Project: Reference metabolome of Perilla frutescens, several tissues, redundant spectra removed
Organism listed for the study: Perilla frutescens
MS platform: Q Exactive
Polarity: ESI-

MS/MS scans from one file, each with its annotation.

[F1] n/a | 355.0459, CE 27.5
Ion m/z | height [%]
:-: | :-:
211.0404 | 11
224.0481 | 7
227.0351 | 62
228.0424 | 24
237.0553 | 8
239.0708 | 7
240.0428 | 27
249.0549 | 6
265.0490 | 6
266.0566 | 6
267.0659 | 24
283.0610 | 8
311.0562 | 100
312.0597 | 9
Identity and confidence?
C18H11O8-; most likely C18H12O8 as [M-H]-. No structure assigned.
Fragment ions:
- m/z 211.0404 C13H7O3- loss of C5H4O5
- m/z 227.0351 C13H7O4- loss of C5H4O4
- m/z 228.0424 C13H8O4-•
- m/z 237.0553 C15H9O3- loss of C3H2O5
- m/z 240.0428 C14H8O4-•
- m/z 267.0659 C16H11O4- loss of C2O4
- m/z 283.0610 C16H11O5- loss of C2O3
- m/z 311.0562 C17H11O6- loss of CO2

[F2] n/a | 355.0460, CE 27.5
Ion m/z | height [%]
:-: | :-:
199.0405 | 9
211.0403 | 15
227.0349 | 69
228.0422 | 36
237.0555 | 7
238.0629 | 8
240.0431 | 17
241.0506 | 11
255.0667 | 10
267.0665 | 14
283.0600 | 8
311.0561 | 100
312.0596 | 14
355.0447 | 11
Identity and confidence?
C18H11O8-; most likely C18H12O8 as [M-H]-. No structure assigned.
Fragment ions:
- m/z 199.0405 C12H7O3- loss of C6H4O5
- m/z 211.0403 C13H7O3- loss of C5H4O5
- m/z 227.0349 C13H7O4- loss of C5H4O4
- m/z 237.0555 C15H9O3- loss of C3H2O5
- m/z 240.0431 C14H8O4-•
- m/z 241.0506 C14H9O4- loss of C4H2O4
- m/z 255.0667 C15H11O4- loss of C3O4
- m/z 267.0665 C16H11O4- loss of C2O4
- m/z 311.0561 C17H11O6- loss of CO2
- m/z 355.0447 precursor

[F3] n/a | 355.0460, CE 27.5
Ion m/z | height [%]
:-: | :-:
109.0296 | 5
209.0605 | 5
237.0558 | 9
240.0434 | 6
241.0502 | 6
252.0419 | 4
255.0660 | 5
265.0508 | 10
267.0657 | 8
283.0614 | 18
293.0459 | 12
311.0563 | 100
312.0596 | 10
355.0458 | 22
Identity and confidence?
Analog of Endocrocin (Cc1cc2c(c(O)c1C(=O)O)C(=O)c1c(O)cc(O)cc1C2=O); mass difference +42.0106, +C2H2O. Formula C18H12O8, [M-H]-. The formula is firmer than the structure.
Fragment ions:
- m/z 209.0605 C14H9O2- loss of C4H2O6
- m/z 237.0558 C15H9O3- loss of C3H2O5
- m/z 255.0660 C15H11O4- loss of C3O4
- m/z 265.0508 C16H9O4- loss of C2H2O4
- m/z 283.0614 C16H11O5- loss of C2O3
- m/z 293.0459 C17H9O5- loss of CH2O3
- m/z 311.0563 C17H11O6- loss of CO2
- m/z 355.0458 precursor
